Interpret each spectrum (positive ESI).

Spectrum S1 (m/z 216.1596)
strong (>30%): 119.0859 [C9H11+] 121.1015 [C9H13+] 163.1119 [C11H15O+] 181.1227 [C11H17O2+] 198.1496 [C11H20NO2+] 199.1335 [C11H19O3+]
medium (5-30%): 71.0495 [C4H7O+] 79.0545 [C6H7+] 80.9481 81.0701 [C6H9+] 93.0700 [C7H9+] 95.0856 [C7H11+] 97.0649 [C6H9O+] 102.0552 107.0857 [C8H11+] 122.1049 123.0808 [C8H11O+] 135.1173 [C10H15+] 139.1123 [C9H15O+] 145.1015 [C11H13+] 152.1437 [C10H18N+] 153.1278 [C10H17O+] 182.1264 189.0879 198.1859 199.1530
weak (<5%): 105.0701 [C8H9+] 164.1152
The ion is C11H22NO3+. Estimated probability 1.00. Eluted at 178 s.

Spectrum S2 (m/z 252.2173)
strong (>30%): 85.1014 [C6H13+] 89.0599 [C4H9O2+] 151.0968 [C6H15O4+] 235.1907 [C12H27O4+]
medium (5-30%): 57.0704 [C4H9+] 69.0703 [C5H9+] 133.0865 [C6H13O3+] 173.1542 [C10H21O2+] 236.1940
weak (<5%): 55.0548 73.0651 80.9481 83.0858 86.1048 90.0632 93.0701 107.0705 [C4H11O3+] 109.1015 129.1279 141.0664 152.1006 165.0898 207.1383 235.1323
Ion C12H30NO4+, likely [M+NH4]+ of C12H26O4; structure open. Likely class: Organooxygen compounds. Estimated probability 0.98. Eluted at 225 s.
Ranked candidates for C12H26O4 [M+NH4]+: 2-[2-(2-hexoxyethoxy)ethoxy]ethanol, CCCCCCOCCOCCOCCO, p=0.43; 2-[2-[2-(4-methylpentoxy)ethoxy]ethoxy]ethanol, CC(C)CCCOCCOCCOCCO, p=0.16; other, p=0.41

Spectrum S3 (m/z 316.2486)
strong (>30%): 85.0286 [C4H5O2+] 316.2487 [C17H34NO4+ precursor]
medium (5-30%): 60.0813 [C3H10N+] 257.1754 [C14H25O4+]
weak (<5%): 57.0703 [C4H9+] 63.9286 69.0703 86.0319 95.0856 [C7H11+] 112.9949 144.1026 [C7H14NO2+] 155.1436 [C10H19O+] 181.9231 224.7486 263.9616 267.9628
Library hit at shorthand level: CAR 10:0 | C17H33NO4 | [M+H]+. Eluted at 243 s.

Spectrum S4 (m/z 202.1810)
strong (>30%): 185.1543 [C11H21O2+]
medium (5-30%): 67.0547 [C5H7+] 71.0494 [C4H7O+] 84.0446 [C4H6NO+] 84.9599 97.1015 [C7H13+] 109.1016 [C8H13+] 121.1017 [C9H13+] 149.1329 [C11H17+] 162.0075 186.1577
weak (<5%): 56.0368 73.9360 81.0700 85.0650 [C5H9O+] 93.0700 [C7H9+] 95.0858 97.1174 107.0858 [C8H11+] 108.8827 114.0555 126.8729
The ion is C11H24NO2+. Estimated probability 0.92. Eluted at 223 s.

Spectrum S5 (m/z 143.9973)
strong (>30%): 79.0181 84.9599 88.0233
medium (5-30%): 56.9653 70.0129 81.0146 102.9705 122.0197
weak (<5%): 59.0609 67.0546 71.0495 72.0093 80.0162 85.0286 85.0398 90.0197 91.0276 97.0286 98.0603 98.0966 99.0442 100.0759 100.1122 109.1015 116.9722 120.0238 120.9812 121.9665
Unknown. Eluted at 193 s.

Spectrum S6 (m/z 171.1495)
strong (>30%): 72.0447 [C3H6NO+] 88.9527 89.0710 [C3H9N2O+] 95.0856 [C7H11+] 148.9772 171.1494 [C9H19N2O+ precursor]
medium (5-30%): 55.0547 [C4H7+] 57.0339 [C3H5O+] 67.0546 [C5H7+] 69.0702 [C5H9+] 71.0495 [C4H7O+] 81.0700 [C6H9+] 83.0856 [C6H11+] 89.9401 93.0698 [C7H9+] 106.9634 107.0857 [C8H11+] 107.9506 109.1013 [C8H13+] 111.0807 [C7H11O+] 124.9741 125.9613 130.0868 130.9669 135.1172 149.9406 150.0143 153.1277
The ion is C9H19N2O+. Estimated probability 0.96. Eluted at 196 s.
Ranked candidates for C9H18N2O [M+H]+: 3-Cyclohexyl-1,1-dimethylurea, CN(C)C(=O)NC1CCCCC1, p=0.37; other, p=0.63

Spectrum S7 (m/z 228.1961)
strong (>30%): 81.0701 [C6H9+] 83.0858 [C6H11+] 95.0857 [C7H11+] 97.1014 [C7H13+] 109.1015 [C8H13+] 175.1486 [C13H19+]
medium (5-30%): 55.0548 [C4H7+] 67.0546 [C5H7+] 69.0703 [C5H9+] 85.0651 [C5H9O+] 93.0701 [C7H9+] 97.0650 [C6H9O+] 105.0702 [C8H9+] 107.0858 [C8H11+] 111.0807 [C7H11O+] 116.9520 119.0859 [C9H11+] 123.1173 [C9H15+] 133.1017 [C10H13+] 134.9629 137.0968 147.1174 [C11H15+] 151.1484 [C11H19+] 163.9652 176.1521 193.1594 [C13H21O+] 211.1698 [C13H23O2+] 228.1960 [C13H26NO2+ precursor]
The ion is C13H26NO2+. Estimated probability 1.00. Eluted at 246 s.

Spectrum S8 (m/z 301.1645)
strong (>30%): 67.0546 [C5H7+] 69.0339 [C4H5O+] 83.0493 [C5H7O+] 109.1015 [C8H13+] 111.0443 [C6H7O2+] 129.0551 [C6H9O3+] 173.1177 [C9H17O3+] 301.1649 [C15H25O6+ precursor]
medium (5-30%): 55.0548 [C4H7+] 57.0340 [C3H5O+] 71.0495 [C4H7O+] 81.0337 [C5H5O+] 81.0701 [C6H9+] 83.0858 [C6H11+] 85.0285 [C4H5O2+] 95.0857 [C7H11+] 99.0441 [C5H7O2+] 109.0287 [C6H5O2+] 110.1049 112.0998 119.0859 [C9H11+] 127.0395 [C6H7O3+] 137.0969 [C9H13O+] 139.1125 [C9H15O+] 155.1068 [C9H15O2+] 175.0601 [C7H11O5+] 237.9086 239.1636
The ion is C15H25O6+. Estimated probability 0.97. Eluted at 160 s.

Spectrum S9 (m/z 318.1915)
strong (>30%): 67.0547 [C5H7+] 69.0339 [C4H5O+] 109.1015 [C8H13+] 173.1178 [C9H17O3+] 301.1649 [C15H25O6+]
medium (5-30%): 71.0495 [C4H7O+] 81.0701 [C6H9+] 110.1048 119.0860 [C9H11+] 129.0550 [C6H9O3+] 137.0967 [C9H13O+] 155.1070 [C9H15O2+] 302.1685
weak (<5%): 59.0497 69.0704 80.9480 83.0493 85.0286 [C4H5O2+] 85.0650 88.0759 95.0858 99.0442 105.0697 111.0443 156.8558 219.1744 240.7463 281.1399
Ion C15H28NO6+, likely [M+NH4]+ of C15H24O6; structure open. Estimated probability 0.99. Eluted at 191 s.

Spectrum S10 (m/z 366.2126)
strong (>30%): 59.0496 [C3H7O+] 125.0965 [C8H13O+] 203.1285 [C10H19O4+]
medium (5-30%): 57.0340 [C3H5O+] 69.0338 [C4H5O+] 83.0493 [C5H7O+] 97.1013 [C7H13+] 107.0857 [C8H11+] 111.0444 [C6H7O2+] 117.0913 [C6H13O2+] 129.0551 [C6H9O3+] 135.0809 [C9H11O+] 153.0914 [C9H13O2+] 171.1018 [C9H15O3+] 189.1128 [C9H17O4+] 299.1493 [C15H23O6+] 317.1599 [C15H25O7+] 331.1755 [C16H27O7+]
weak (<5%): 55.0548 81.0337 83.0857 99.0806 126.0999 185.1174 264.9887 279.1577 287.0662 332.1789
Ion C16H32NO8+, likely [M+NH4]+ of C16H28O8; structure open. Estimated probability 0.98. Eluted at 189 s.

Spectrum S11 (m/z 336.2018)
strong (>30%): 67.0546 [C5H7+] 69.0339 [C4H5O+] 109.1015 [C8H13+] 129.0550 [C6H9O3+] 173.1177 [C9H17O3+] 301.1649 [C15H25O6+]
medium (5-30%): 81.0337 [C5H5O+] 83.0494 [C5H7O+] 95.0857 [C7H11+] 99.0441 [C5H7O2+] 111.0442 [C6H7O2+] 119.0860 [C9H11+] 137.0966 [C9H13O+] 147.0654 [C6H11O4+] 155.1071 [C9H15O2+] 283.1543 [C15H23O5+] 302.1683
weak (<5%): 57.0340 71.0495 [C4H7O+] 80.9481 81.0701 [C6H9+] 83.0856 85.0286 [C4H5O2+] 93.0700 97.0288 110.1049 130.0584 157.1227
Ion C15H30NO7+, likely [M+NH4]+ of C15H26O7; structure open. Estimated probability 0.99. Eluted at 155 s.

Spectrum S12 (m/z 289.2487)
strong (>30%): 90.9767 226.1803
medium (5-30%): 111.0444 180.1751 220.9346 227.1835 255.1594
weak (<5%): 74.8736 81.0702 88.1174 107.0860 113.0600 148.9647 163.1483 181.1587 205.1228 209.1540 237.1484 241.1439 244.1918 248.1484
Not annotated. Eluted at 221 s.

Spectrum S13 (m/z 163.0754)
strong (>30%): 89.0598 117.0702 [C9H9+] 145.0652 [C10H9O+] 163.0753 [C10H11O2+ precursor]
medium (5-30%): 55.0548 [C4H7+] 57.0704 100.0245 105.0338 [C7H5O+] 107.0705 122.0968 140.0303 146.0687
weak (<5%): 57.0340 81.0702 83.0856 86.9199 105.0703 107.0858 [C8H11+] 116.9520 118.0734 122.0604 122.0713 123.0795 139.9827 146.0600 159.0238
Ion C10H11O2+, likely [M+H]+ of C10H10O2; structure open. Estimated probability 0.93. Eluted at 210 s.

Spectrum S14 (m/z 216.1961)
strong (>30%): 69.0702 [C5H9+] 80.9481 81.0701 [C6H9+] 83.0857 [C6H11+] 97.1014 [C7H13+] 107.0856 [C8H11+] 121.1015 [C9H13+] 163.1482 [C12H19+] 181.1592 [C12H21O+]
medium (5-30%): 55.0547 [C4H7+] 57.0704 [C4H9+] 73.0651 [C4H9O+] 90.9767 93.0700 [C7H9+] 95.0856 [C7H11+] 97.0650 [C6H9O+] 102.0552 [C4H8NO2+] 109.1015 [C8H13+] 111.0808 [C7H11O+] 114.0918 [C6H12NO+] 123.1172 [C9H15+] 125.0966 135.1173 [C10H15+] 151.9416 164.1519 176.9721 189.0875 198.1856 [C12H24NO+]
The ion is C12H26NO2+. Estimated probability 1.00. Eluted at 204 s.
Ranked candidates for C12H25NO2 [M+H]+: 12-hydroxydodecanamide, NC(=O)CCCCCCCCCCCO, p=0.15; 3-hydroxydodecanamide, CCCCCCCCCC(O)CC(N)=O, p=0.07; other, p=0.78

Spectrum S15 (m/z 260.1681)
strong (>30%): 81.0701 [C6H9+] 113.0600 [C6H9O2+] 156.1749 [C10H22N+] 243.1416 [C13H23O2S+] 260.1680 [C13H26NO2S+ precursor]
medium (5-30%): 55.0183 [C3H3O+] 55.0548 [C4H7+] 58.9955 [C2H3S+] 67.0546 [C5H7+] 69.0703 [C5H9+] 76.0218 [C2H6NS+] 83.0858 [C6H11+] 86.9900 [C3H3OS+] 87.0265 [C4H7S+] 88.0395 [C3H6NO2+] 90.9768 95.0857 [C7H11+] 97.1013 [C7H13+] 101.0421 [C5H9S+] 214.1631 [C12H24NS+] 244.1445
weak (<5%): 57.0704 [C4H9+] 88.0216 105.0006 [C3H5O2S+] 116.0531 [C5H10NS+] 157.1783 171.1203 197.1366
Ion C13H26NO2S+, likely [M+H]+ of C13H25NO2S; structure open. Estimated probability 0.99. Eluted at 244 s.
Ranked candidates for C13H25NO2S [M+H]+: 2-nonyl-1,3-thiazolidine-4-carboxylic acid, CCCCCCCCCC1NC(C(=O)O)CS1, p=0.43; other, p=0.57

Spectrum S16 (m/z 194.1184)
strong (>30%): 135.0445 [C8H7O2+] 194.1183 [C11H16NO2+ precursor]
medium (5-30%): 58.0656 [C3H8N+] 71.9522 135.1173 [C10H15+]
weak (<5%): 71.0495 [C4H7O+] 79.0545 81.0701 [C6H9+] 85.0649 93.0701 [C7H9+] 95.0492 [C6H7O+] 95.0857 [C7H11+] 97.0649 99.0442 [C5H7O2+] 107.0493 [C7H7O+] 107.0857 [C8H11+] 109.0651 112.9787 113.9640 119.0859 [C9H11+] 121.0651 130.9894 133.1015 [C10H13+] 136.0480 137.0965 [C9H13O+] 149.9618 159.1169 177.1278
The ion is C11H16NO2+. Estimated probability 1.00. Eluted at 172 s.
Ranked candidates for C11H16NO2 [M]+: (4-carboxyphenyl)methyl-trimethylazanium, C[N+](C)(C)Cc1ccc(C(=O)O)cc1, p=0.30; other, p=0.70

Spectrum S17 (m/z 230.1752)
strong (>30%): 135.1172 [C10H15+] 153.1272 [C10H17O+] 177.1278 [C12H17O+] 195.1385 [C12H19O2+] 213.1486 [C12H21O3+]
medium (5-30%): 61.0111 67.0547 [C5H7+] 69.0702 [C5H9+] 79.0543 [C6H7+] 81.0700 [C6H9+] 85.1013 [C6H13+] 93.0700 [C7H9+] 95.0492 [C6H7O+] 95.0855 [C7H11+] 97.0649 [C6H9O+] 107.0857 [C8H11+] 109.1015 [C8H13+] 111.0806 [C7H11O+] 119.0859 [C9H11+] 133.1017 [C10H13+] 148.1203 149.1327 [C11H17+] 159.1169 [C12H15+] 165.9628 171.1384 [C10H19O2+] 194.1260 196.1422 198.1503 [C11H20NO2+]
The ion is C12H24NO3+. Estimated probability 1.00. Eluted at 211 s.

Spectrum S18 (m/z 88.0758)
strong (>30%): 70.0655 [C4H8N+] 88.0758 [C4H10NO+ precursor]
medium (5-30%): 55.0548 61.0289 71.0495 [C4H7O+] 72.0811
weak (<5%): 53.0027 53.0392 60.0448 71.0688 72.0447
Ion C4H10NO+, likely [M+H]+ of C4H9NO; structure open. Estimated probability 0.94. Eluted at 161 s.
Ranked candidates for C4H9NO [M+H]+: Isobutyramide, CC(C)C(N)=O, p=0.38; 3-aminobutan-2-one, CC(=O)C(C)N, p=0.05; other, p=0.57

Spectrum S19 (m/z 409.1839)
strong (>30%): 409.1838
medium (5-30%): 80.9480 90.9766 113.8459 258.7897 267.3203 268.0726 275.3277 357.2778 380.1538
No confident match or formula. Eluted at 224 s.

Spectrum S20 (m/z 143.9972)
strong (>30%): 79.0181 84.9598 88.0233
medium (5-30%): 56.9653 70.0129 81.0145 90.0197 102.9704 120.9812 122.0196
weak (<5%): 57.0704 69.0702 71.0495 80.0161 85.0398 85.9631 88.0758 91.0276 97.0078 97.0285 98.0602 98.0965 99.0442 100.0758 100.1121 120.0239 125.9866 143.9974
Not annotated. Eluted at 156 s.

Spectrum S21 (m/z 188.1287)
strong (>30%): 76.0396 [C2H6NO2+] 95.0856 [C7H11+] 100.1122 [C6H14N+]
medium (5-30%): 85.1013 [C6H13+] 86.0965 [C5H12N+] 88.9527 96.0890 97.1013 [C7H13+] 99.0442 [C5H7O2+] 102.0551 [C4H8NO2+] 113.0963 [C7H13O+] 114.1281 [C7H16N+] 125.0965 [C8H13O+] 142.1231 [C8H16NO+] 146.1178 [C7H16NO2+]
weak (<5%): 55.0548 57.0704 67.0546 69.0702 83.0857 [C6H11+] 93.0700 107.0857 128.1074 135.0809 146.0607 153.0913 166.9884 188.1291 [C9H18NO3+ precursor]
Ion C9H18NO3+, likely [M+H]+ of C9H17NO3; structure open. Likely class: Carboxylic acids and derivatives. Estimated probability 0.96. Eluted at 162 s.
Ranked candidates for C9H17NO3 [M+H]+: N-Heptanoylglycine, CCCCCCC(=O)NCC(=O)O, p=0.46; 4-methylhexanoylglycine, CCC(C)CCC(=O)NCC(=O)O, p=0.14; CC(C)CCCC(=O)NCC(=O)O (in silico), p=0.04; other, p=0.36

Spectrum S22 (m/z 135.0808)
strong (>30%): 91.0543 [C7H7+] 107.0494 [C7H7O+] 135.0809 [C9H11O+ precursor]
medium (5-30%): 53.0391 [C4H5+] 71.0294 73.0650 79.0546 [C6H7+] 80.0346 94.0401 94.0653 95.0492 [C6H7O+] 107.0858 [C8H11+] 108.0525 109.0763 118.0655 119.0608
weak (<5%): 59.0496 61.9191 77.9838 83.1066 93.0700 [C7H9+] 99.0565 105.0700
The ion is C9H11O+. Estimated probability 1.00. Eluted at 219 s.

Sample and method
Organism: Mus musculus
MS platform: Q Exactive
Study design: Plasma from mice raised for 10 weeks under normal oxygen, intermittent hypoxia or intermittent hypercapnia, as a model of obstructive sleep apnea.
Time: 10 weeks
Material: blood plasma
Title: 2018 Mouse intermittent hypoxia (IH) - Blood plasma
